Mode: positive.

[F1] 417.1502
81.0705 = 21.5 [C6H9+]
85.0290 = 53.6 [C4H5O2+]
109.0287 = 43.8 [C6H5O2+]
127.0391 = 100.0 [C6H7O3+]
152.0705 = 39.6 [C8H10NO2+]
194.0812 = 68.0 [C10H12NO3+]
218.0810 = 26.2 [C12H12NO3+]
231.0498 = 21.7 [C9H11O7+]
260.0916 = 61.1 [C14H14NO4+]
382.1131 = 25.4 [C17H20NO9+ (loss of H2O + NH3)]
Likely formula C17H21NO10 ([M+NH4]+, ion C17H25N2O10+). RT 2.1 min.
Structure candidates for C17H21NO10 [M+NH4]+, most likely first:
  12% O=C(O)CC(=O)OCC1OC(N2C(=O)C3CC=CCC3C2=O)C(O)C(O)C1O (in silico)
  88% none of these

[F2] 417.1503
81.0705 = 25.6 [C6H9+]
85.0290 = 58.7 [C4H5O2+]
109.0287 = 44.1 [C6H5O2+]
127.0391 = 100.0 [C6H7O3+]
152.0706 = 44.2 [C8H10NO2+]
194.0812 = 70.7 [C10H12NO3+]
218.0811 = 25.6 [C12H12NO3+]
231.0498 = 21.3 [C9H11O7+]
260.0916 = 62.1 [C14H14NO4+]
382.1129 = 23.6 [C17H20NO9+ (loss of H2O + NH3)]
Likely formula C17H21NO10 ([M+NH4]+, ion C17H25N2O10+). RT 2.0 min.
Structure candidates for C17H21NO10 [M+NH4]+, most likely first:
  12% O=C(O)CC(=O)OCC1OC(N2C(=O)C3CC=CCC3C2=O)C(O)C(O)C1O (in silico)
  88% none of these

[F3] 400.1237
81.0705 = 27.4 [C6H9+]
85.0290 = 53.0 [C4H5O2+]
109.0300 = 37.0
127.0390 = 64.9 [C6H7O3+]
145.0285 = 23.2 [C9H5O2+]
152.0726 = 35.0
177.0546 = 100.0 [C10H9O3+]
194.0841 = 46.8
218.0813 = 22.1 [C12H12NO3+]
260.0915 = 50.6 [C14H14NO4+]
Likely formula C17H21NO10 ([M+H]+, ion C17H22NO10+). RT 2.2 min.
Structure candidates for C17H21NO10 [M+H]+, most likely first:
  14% O=C(O)CC(=O)OCC1OC(N2C(=O)C3CC=CCC3C2=O)C(O)C(O)C1O (in silico)
  86% none of these

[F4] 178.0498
95.0496 = 7.8 [C6H7O+ (loss of C3HNO2)]
122.0602 = 10.3 [C7H8NO+ (loss of C2O2)]
135.0315 = 8.6
145.0284 = 4.8
150.0550 = 100.0 [C8H8NO2+ (loss of CO)]
151.0584 = 10.2
178.0498 = 32.3 [C9H8NO3+ precursor]
The ion is C9H8NO3+. RT 2.2 min.

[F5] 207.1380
95.0859 = 100.0 [C7H11+]
107.0858 = 20.5 [C8H11+]
119.0857 = 16.7 [C9H11+ (loss of C4H8O2)]
121.1013 = 17.3
123.0805 = 53.1 [C8H11O+ (loss of C5H8O)]
125.0961 = 34.4 [C8H13O+ (loss of C5H6O)]
149.0960 = 54.7 [C10H13O+ (loss of C3H6O)]
161.1324 = 15.7 [C12H17+ (loss of CH2O2)]
191.1429 = 16.0
207.1377 = 20.1 [C13H19O2+ precursor]
The ion is C13H19O2+. RT 2.2 min.

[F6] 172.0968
83.0497 = 9.1 [C5H7O+ (loss of C3H7NO2)]
87.0446 = 100.0 [C4H7O2+ (loss of C4H7NO)]
88.0480 = 5.2
89.0714 = 7.9
101.0602 = 11.7 [C5H9O2+ (loss of C3H5NO)]
111.0443 = 18.5 [C6H7O2+ (loss of C2H7NO)]
129.0547 = 12.0 [C6H9O3+ (loss of C2H5N)]
148.9770 = 16.2
155.0701 = 20.7 [C8H11O3+ (loss of NH3)]
172.0967 = 29.9 [C8H14NO3+ precursor]
The ion is C8H14NO3+. RT 1.8 min.

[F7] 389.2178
125.0963 = 48.2 [C8H13O+]
149.0233 = 100.0 [C8H5O3+]
149.0961 = 43.2 [C10H13O+]
151.1118 = 11.1 [C10H15O+]
153.0909 = 13.7 [C9H13O2+]
155.0703 = 12.5 [C8H11O3+]
167.0339 = 10.2 [C8H7O4+]
191.1429 = 29.8 [C13H19O+]
209.1535 = 90.8 [C13H21O2+]
210.1603 = 16.9
Likely formula C19H32O8 ([M+H]+, ion C19H33O8+). RT 1.9 min.

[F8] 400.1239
81.0341 = 31.2 [C5H5O+]
81.0705 = 38.3 [C6H9+]
85.0290 = 79.4 [C4H5O2+]
109.0287 = 59.6 [C6H5O2+]
127.0391 = 100.0 [C6H7O3+]
152.0706 = 49.0 [C8H10NO2+]
166.0863 = 27.5 [C9H12NO2+]
194.0812 = 76.5 [C10H12NO3+]
218.0811 = 31.0 [C12H12NO3+]
260.0916 = 65.5 [C14H14NO4+]
The ion is C17H22NO10+. RT 2.1 min.

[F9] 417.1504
81.0705 = 38.9 [C6H9+]
85.0290 = 53.3 [C4H5O2+]
97.0288 = 35.5 [C5H5O2+]
109.0287 = 39.0 [C6H5O2+]
127.0391 = 100.0 [C6H7O3+]
145.0495 = 25.2 [C6H9O4+]
152.0706 = 93.5 [C8H10NO2+]
194.0812 = 71.3 [C10H12NO3+]
231.0498 = 31.9 [C9H11O7+]
260.0916 = 53.0 [C14H14NO4+]
Likely formula C17H21NO10 ([M+NH4]+, ion C17H25N2O10+). RT 1.9 min.
Structure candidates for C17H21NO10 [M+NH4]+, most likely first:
  12% O=C(O)CC(=O)OCC1OC(N2C(=O)C3CC=CCC3C2=O)C(O)C(O)C1O (in silico)
  88% none of these

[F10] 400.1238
81.0340 = 33.4 [C5H5O+]
81.0704 = 55.8 [C6H9+]
85.0289 = 70.8 [C4H5O2+]
97.0288 = 41.8 [C5H5O2+]
109.0286 = 51.0 [C6H5O2+]
127.0390 = 100.0 [C6H7O3+]
152.0705 = 95.3 [C8H10NO2+]
194.0811 = 70.9 [C10H12NO3+]
218.0809 = 25.2 [C12H12NO3+]
260.0914 = 55.0 [C14H14NO4+]
The ion is C17H22NO10+. RT 1.9 min.

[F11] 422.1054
174.0525 = 7.8 [C8H9NNaO2+]
227.0525 = 4.7 [C8H12NaO6+]
336.1051 = 14.3 [C14H19NNaO7+ (loss of C3H2O3)]
337.1082 = 2.9
360.1048 = 1.6 [C16H19NNaO7+ (loss of CH2O3)]
378.1157 = 37.0 [C16H21NNaO8+ (loss of CO2)]
379.1189 = 8.8
422.1055 = 100.0 [C17H21NNaO10+ precursor]
Likely formula C17H21NO10 ([M+Na]+, ion C17H21NNaO10+). RT 2.0 min.
Structure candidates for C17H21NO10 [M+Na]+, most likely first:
  7% CC(=O)Nc1ccc(OC2OC(COC(=O)CC(=O)O)C(O)C(O)C2O)cc1 (in silico)
  3% O=C(O)CC(=O)OCC1OC(Oc2cc3c(cc2O)NCC3)C(O)C(O)C1O (in silico)
  90% none of these

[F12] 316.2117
81.0705 = 5.7 [C6H9+]
102.0918 = 100.0 [C5H12NO+]
103.0950 = 6.7
115.0391 = 4.3 [C5H7O3+]
123.1170 = 21.6
316.2117 = 55.4 [C16H30NO5+ precursor]
Likely formula C16H29NO5 ([M+H]+, ion C16H30NO5+). Class: Fatty Acyls. RT 2.0 min.
Structure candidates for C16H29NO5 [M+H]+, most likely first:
  11% COC(=O)CCC(=O)OCCN1C(C)(C)CC(O)CC1(C)C
  3% CC1(C)CC(OC(=O)CCCC(=O)O)CC(C)(C)N1CCO (in silico)
  3% COC(=O)CCC(=O)OC1CC(C)(C)N(CCO)C(C)(C)C1 (in silico)
  83% none of these

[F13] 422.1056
174.0526 = 5.2 [C8H9NNaO2+]
224.0565 = 1.9 [C10H10NO5+]
227.0528 = 3.3 [C8H12NaO6+]
318.1005 = 1.7
336.1048 = 12.9 [C14H19NNaO7+ (loss of C3H2O3)]
337.1086 = 2.5
354.1095 = 1.6
378.1157 = 30.5 [C16H21NNaO8+ (loss of CO2)]
379.1190 = 6.3
422.1055 = 100.0 [C17H21NNaO10+ precursor]
Likely formula C17H21NO10 ([M+Na]+, ion C17H21NNaO10+). RT 1.7 min.
Structure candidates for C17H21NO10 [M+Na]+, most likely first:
  7% CC(=O)Nc1ccc(OC2OC(COC(=O)CC(=O)O)C(O)C(O)C2O)cc1 (in silico)
  3% O=C(O)CC(=O)OCC1OC(Oc2cc3c(cc2O)NCC3)C(O)C(O)C1O (in silico)
  90% none of these

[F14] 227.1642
85.0653 = 11.8 [C5H9O+]
107.0859 = 15.9 [C8H11+]
121.1014 = 11.9
125.0963 = 100.0 [C8H13O+]
126.0996 = 10.6
149.0961 = 34.3 [C10H13O+ (loss of C3H10O2)]
151.1118 = 15.9 [C10H15O+ (loss of C3H8O2)]
153.0910 = 20.1 [C9H13O2+ (loss of C4H10O)]
191.1430 = 22.3 [C13H19O+ (loss of 2 H2O)]
209.1535 = 40.2 [C13H21O2+ (loss of H2O)]
Likely formula C13H22O3 ([M+H]+, ion C13H23O3+). RT 2.2 min.

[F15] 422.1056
174.0525 = 6.8 [C8H9NNaO2+]
196.0607 = 2.2 [C9H10NO4+]
224.0548 = 3.0
227.0523 = 4.1 [C8H12NaO6+]
336.1050 = 12.9 [C14H19NNaO7+ (loss of C3H2O3)]
337.1083 = 2.2
354.1033 = 2.2
378.1160 = 34.9 [C16H21NNaO8+ (loss of CO2)]
379.1188 = 7.7
422.1055 = 100.0 [C17H21NNaO10+ precursor]
Likely formula C17H21NO10 ([M+Na]+, ion C17H21NNaO10+). RT 1.8 min.
Structure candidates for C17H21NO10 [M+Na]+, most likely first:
  7% CC(=O)Nc1ccc(OC2OC(COC(=O)CC(=O)O)C(O)C(O)C2O)cc1 (in silico)
  3% O=C(O)CC(=O)OCC1OC(Oc2cc3c(cc2O)NCC3)C(O)C(O)C1O (in silico)
  90% none of these

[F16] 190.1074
83.0498 = 6.1 [C5H7O+]
87.0446 = 100.0 [C4H7O2+]
88.0480 = 5.3
105.9645 = 9.0
116.9664 = 11.2
130.0863 = 45.6 [C6H12NO2+ (loss of C2H4O2)]
133.1029 = 8.5
139.9821 = 13.9
167.9769 = 21.1
190.1073 = 10.6 [C8H16NO4+ precursor]
The ion is C8H16NO4+. Class: Carboxylic acids and derivatives. RT 1.8 min.

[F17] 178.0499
95.0496 = 7.4 [C6H7O+ (loss of C3HNO2)]
122.0602 = 9.5 [C7H8NO+ (loss of C2O2)]
135.0315 = 8.6
150.0550 = 100.0 [C8H8NO2+ (loss of CO)]
151.0585 = 10.2
178.0499 = 34.0 [C9H8NO3+ precursor]
The ion is C9H8NO3+. RT 2.0 min.

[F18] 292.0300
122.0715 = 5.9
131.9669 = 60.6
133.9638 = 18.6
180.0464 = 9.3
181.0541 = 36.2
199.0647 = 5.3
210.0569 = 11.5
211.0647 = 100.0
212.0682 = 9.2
Unassigned. RT 1.7 min.

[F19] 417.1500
81.0340 = 25.3 [C5H5O+]
81.0704 = 31.6 [C6H9+]
85.0290 = 57.9 [C4H5O2+]
97.0288 = 25.6 [C5H5O2+]
109.0287 = 39.6 [C6H5O2+]
127.0391 = 100.0 [C6H7O3+]
152.0706 = 93.0 [C8H10NO2+]
194.0812 = 75.4 [C10H12NO3+]
260.0916 = 62.5 [C14H14NO4+]
382.1131 = 26.9 [C17H20NO9+ (loss of H2O + NH3)]
Likely formula C17H21NO10 ([M+NH4]+, ion C17H25N2O10+). RT 1.8 min.
Structure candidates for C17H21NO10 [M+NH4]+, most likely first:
  12% O=C(O)CC(=O)OCC1OC(N2C(=O)C3CC=CCC3C2=O)C(O)C(O)C1O (in silico)
  88% none of these

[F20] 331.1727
81.0713 = 5.8
85.0294 = 2.3 [C4H5O2+]
87.0452 = 2.1 [C4H7O2+]
97.0297 = 1.8
116.1086 = 8.0
123.1181 = 2.5
152.0718 = 2.3
153.1288 = 1.9 [C10H17O+]
203.0527 = 23.7 [C6H12NaO6+]
331.1725 = 100.0 [C14H28NaO7+ precursor]
Likely formula C14H28O7 ([M+Na]+, ion C14H28NaO7+). RT 1.8 min.

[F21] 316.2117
81.0704 = 5.7 [C6H9+]
84.0814 = 4.0 [C5H10N+]
102.0917 = 100.0 [C5H12NO+]
103.0950 = 6.3
115.0392 = 4.1 [C5H7O3+]
123.1170 = 22.4
128.1071 = 4.1 [C7H14NO+]
316.2117 = 50.6 [C16H30NO5+ precursor]
Likely formula C16H29NO5 ([M+H]+, ion C16H30NO5+). Class: Fatty Acyls. RT 1.9 min.
Structure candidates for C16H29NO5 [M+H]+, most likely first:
  11% COC(=O)CCC(=O)OCCN1C(C)(C)CC(O)CC1(C)C
  3% CC1(C)CC(OC(=O)CCCC(=O)O)CC(C)(C)N1CCO (in silico)
  3% COC(=O)CCC(=O)OC1CC(C)(C)N(CCO)C(C)(C)C1 (in silico)
  83% none of these

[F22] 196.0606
122.0603 = 4.7 [C7H8NO+ (loss of C2H2O3)]
125.0597 = 4.2 [C7H9O2+ (loss of C2HNO2)]
137.0598 = 6.2 [C8H9O2+ (loss of CHNO2)]
150.0550 = 71.6 [C8H8NO2+ (loss of CH2O2)]
151.0583 = 8.0
178.0498 = 100.0 [C9H8NO3+ (loss of H2O)]
179.0534 = 13.4
196.0606 = 6.3 [C9H10NO4+ precursor]
The ion is C9H10NO4+. May be an in-source fragment. RT 2.0 min.

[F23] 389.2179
125.0963 = 53.8 [C8H13O+]
149.0234 = 77.7 [C8H5O3+]
149.0961 = 45.7 [C10H13O+]
151.1120 = 11.5 [C10H15O+]
153.0910 = 13.6 [C9H13O2+]
155.0701 = 10.6 [C8H11O3+]
167.0341 = 9.3 [C8H7O4+]
191.1430 = 32.6 [C13H19O+]
209.1536 = 100.0 [C13H21O2+]
210.1569 = 16.5
Likely formula C19H32O8 ([M+H]+, ion C19H33O8+). RT 2.0 min.

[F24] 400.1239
81.0341 = 30.7 [C5H5O+]
81.0704 = 44.4 [C6H9+]
85.0289 = 75.1 [C4H5O2+]
97.0288 = 28.0 [C5H5O2+]
109.0287 = 54.2 [C6H5O2+]
127.0390 = 100.0 [C6H7O3+]
152.0705 = 69.5 [C8H10NO2+]
194.0811 = 73.2 [C10H12NO3+]
218.0810 = 26.6 [C12H12NO3+]
260.0915 = 62.8 [C14H14NO4+]
The ion is C17H22NO10+. RT 1.8 min.

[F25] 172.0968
87.0446 = 100.0 [C4H7O2+ (loss of C4H7NO)]
88.0480 = 5.2
155.0702 = 4.6 [C8H11O3+ (loss of NH3)]
172.0968 = 24.4 [C8H14NO3+ precursor]
The ion is C8H14NO3+. RT 2.1 min.

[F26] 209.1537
107.0859 = 25.4 [C8H11+]
121.1014 = 20.7
125.0962 = 100.0 [C8H13O+ (loss of C5H8O)]
149.0961 = 70.9 [C10H13O+ (loss of C3H8O)]
151.1118 = 44.2 [C10H15O+ (loss of C3H6O)]
153.0909 = 17.6 [C9H13O2+ (loss of C4H8)]
163.1481 = 16.5 [C12H19+ (loss of CH2O2)]
181.0542 = 16.6
191.1430 = 43.1 [C13H19O+ (loss of H2O)]
209.1535 = 64.0 [C13H21O2+ precursor]
The ion is C13H21O2+. RT 2.2 min.

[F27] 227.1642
85.0653 = 14.9 [C5H9O+]
107.0859 = 16.3 [C8H11+]
121.1014 = 13.6
125.0963 = 100.0 [C8H13O+]
149.0961 = 41.0 [C10H13O+ (loss of C3H10O2)]
151.1118 = 16.7 [C10H15O+ (loss of C3H8O2)]
153.0910 = 24.0 [C9H13O2+ (loss of C4H10O)]
191.1067 = 10.9
191.1430 = 23.2 [C13H19O+ (loss of 2 H2O)]
209.1536 = 40.1 [C13H21O2+ (loss of H2O)]
Likely formula C13H22O3 ([M+H]+, ion C13H23O3+). RT 2.1 min.

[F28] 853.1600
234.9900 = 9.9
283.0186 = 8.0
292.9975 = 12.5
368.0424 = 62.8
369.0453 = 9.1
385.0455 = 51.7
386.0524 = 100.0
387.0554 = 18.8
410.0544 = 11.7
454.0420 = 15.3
Unknown. RT 2.1 min.

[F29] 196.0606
105.0338 = 5.7 [C7H5O+ (loss of C2H5NO3)]
122.0602 = 4.7 [C7H8NO+ (loss of C2H2O3)]
125.0599 = 7.7 [C7H9O2+ (loss of C2HNO2)]
137.0597 = 9.9 [C8H9O2+ (loss of CHNO2)]
150.0550 = 72.9 [C8H8NO2+ (loss of CH2O2)]
151.0585 = 7.6
178.0498 = 100.0 [C9H8NO3+ (loss of H2O)]
179.0534 = 12.2
179.1065 = 4.9
196.0605 = 14.5 [C9H10NO4+ precursor]
The ion is C9H10NO4+. May be an in-source fragment. RT 2.1 min.

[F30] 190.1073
87.0446 = 100.0 [C4H7O2+]
105.9633 = 9.9
107.0859 = 6.6
116.9665 = 11.4
130.0864 = 45.9 [C6H12NO2+ (loss of C2H4O2)]
133.1013 = 12.0
139.9821 = 17.1
167.9795 = 23.1
173.1329 = 7.1
190.1077 = 9.7 [C8H16NO4+ precursor]
The ion is C8H16NO4+. Class: Carboxylic acids and derivatives. RT 1.9 min.

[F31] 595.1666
299.0545 = 70.2 [C16H11O6+]
314.0658 = 32.3 [C13H14O9+•]
325.0703 = 50.5 [C18H13O6+]
329.0654 = 100.0 [C17H13O7+]
337.0707 = 32.1 [C19H13O6+]
353.0653 = 54.6 [C19H13O7+]
379.0807 = 36.6
395.0760 = 24.3
397.0918 = 30.9 [C21H17O8+]
449.1173 = 28.1
The ion is C27H31O15+. Class: Flavonoids. RT 2.2 min.

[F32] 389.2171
89.0602 = 14.8 [C4H9O2+]
125.0963 = 54.9 [C8H13O+]
133.0860 = 8.6 [C6H13O3+]
149.0234 = 30.2 [C8H5O3+]
149.0961 = 47.1 [C10H13O+]
151.1119 = 11.1 [C10H15O+]
153.0910 = 16.8 [C9H13O2+]
191.1431 = 32.9 [C13H19O+]
209.1536 = 100.0 [C13H21O2+]
210.1570 = 17.7
Likely formula C19H32O8 ([M+H]+, ion C19H33O8+). RT 2.1 min.

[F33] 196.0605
95.0496 = 4.3 [C6H7O+]
122.0604 = 4.8 [C7H8NO+ (loss of C2H2O3)]
137.0596 = 4.6 [C8H9O2+ (loss of CHNO2)]
150.0550 = 77.8 [C8H8NO2+ (loss of CH2O2)]
151.0586 = 6.9
178.0498 = 100.0 [C9H8NO3+ (loss of H2O)]
179.0534 = 12.9
196.0605 = 7.3 [C9H10NO4+ precursor]
The ion is C9H10NO4+. May be an in-source fragment. RT 1.9 min.

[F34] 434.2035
83.0498 = 23.3 [C5H7O+]
149.0982 = 21.9
155.0703 = 82.1 [C8H11O3+]
177.0910 = 29.9 [C11H13O2+]
179.0703 = 29.7 [C10H11O3+]
191.1067 = 27.3 [C12H15O2+]
193.0859 = 45.8 [C11H13O3+]
209.1533 = 46.7 [C13H21O2+]
219.1015 = 57.5 [C13H15O3+]
237.1121 = 100.0 [C13H17O4+]
Likely formula C19H28O10 ([M+NH4]+, ion C19H32NO10+). RT 1.9 min.

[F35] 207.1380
95.0860 = 100.0 [C7H11+]
107.0859 = 23.2 [C8H11+]
121.1014 = 21.7
123.0806 = 49.2 [C8H11O+ (loss of C5H8O)]
125.0962 = 34.6 [C8H13O+ (loss of C5H6O)]
149.0961 = 67.0 [C10H13O+ (loss of C3H6O)]
178.0499 = 20.4
180.0655 = 39.6
189.1274 = 20.4 [C13H17O+ (loss of H2O)]
207.1379 = 31.5 [C13H19O2+ precursor]
The ion is C13H19O2+. RT 2.0 min.
Structure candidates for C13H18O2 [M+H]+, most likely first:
  8% 4-Oxo-b-ionone, CC(=O)C=CC1=C(C)C(=O)CCC1(C)C
  5% 3,5,5-trimethyl-4-[(E)-3-oxobut-1-enyl]cyclohex-2-en-1-one, CC(=O)C=CC1C(C)=CC(=O)CC1(C)C
  87% none of these

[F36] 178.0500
95.0496 = 8.1 [C6H7O+ (loss of C3HNO2)]
122.0602 = 10.2 [C7H8NO+ (loss of C2O2)]
135.0316 = 8.2
137.0597 = 4.5
150.0550 = 100.0 [C8H8NO2+ (loss of CO)]
151.0586 = 9.9
178.0499 = 33.0 [C9H8NO3+ precursor]
The ion is C9H8NO3+. RT 2.1 min.

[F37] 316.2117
81.0705 = 6.5 [C6H9+]
84.0813 = 4.5 [C5H10N+]
102.0918 = 100.0 [C5H12NO+]
103.0950 = 6.7
115.0392 = 4.5 [C5H7O3+]
116.1073 = 5.4 [C6H14NO+]
123.1170 = 24.3
316.2117 = 53.4 [C16H30NO5+ precursor]
Likely formula C16H29NO5 ([M+H]+, ion C16H30NO5+). Class: Fatty Acyls. RT 1.8 min.
Structure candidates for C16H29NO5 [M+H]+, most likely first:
  11% COC(=O)CCC(=O)OCCN1C(C)(C)CC(O)CC1(C)C
  3% CC1(C)CC(OC(=O)CCCC(=O)O)CC(C)(C)N1CCO (in silico)
  3% COC(=O)CCC(=O)OC1CC(C)(C)N(CCO)C(C)(C)C1 (in silico)
  83% none of these

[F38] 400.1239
81.0341 = 31.8 [C5H5O+]
81.0704 = 42.0 [C6H9+]
85.0289 = 84.6 [C4H5O2+]
109.0287 = 58.0 [C6H5O2+]
127.0391 = 100.0 [C6H7O3+]
152.0705 = 58.5 [C8H10NO2+]
166.0862 = 26.5 [C9H12NO2+]
194.0811 = 75.3 [C10H12NO3+]
218.0811 = 33.3 [C12H12NO3+]
260.0915 = 64.6 [C14H14NO4+]
The ion is C17H22NO10+. RT 2.0 min.

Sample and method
Sample origin: Zea mays
Instrument: Q-Exactive
Health: healthy
Method: Q-Exactive LC-MS/MS
Title: 3D-Maize I
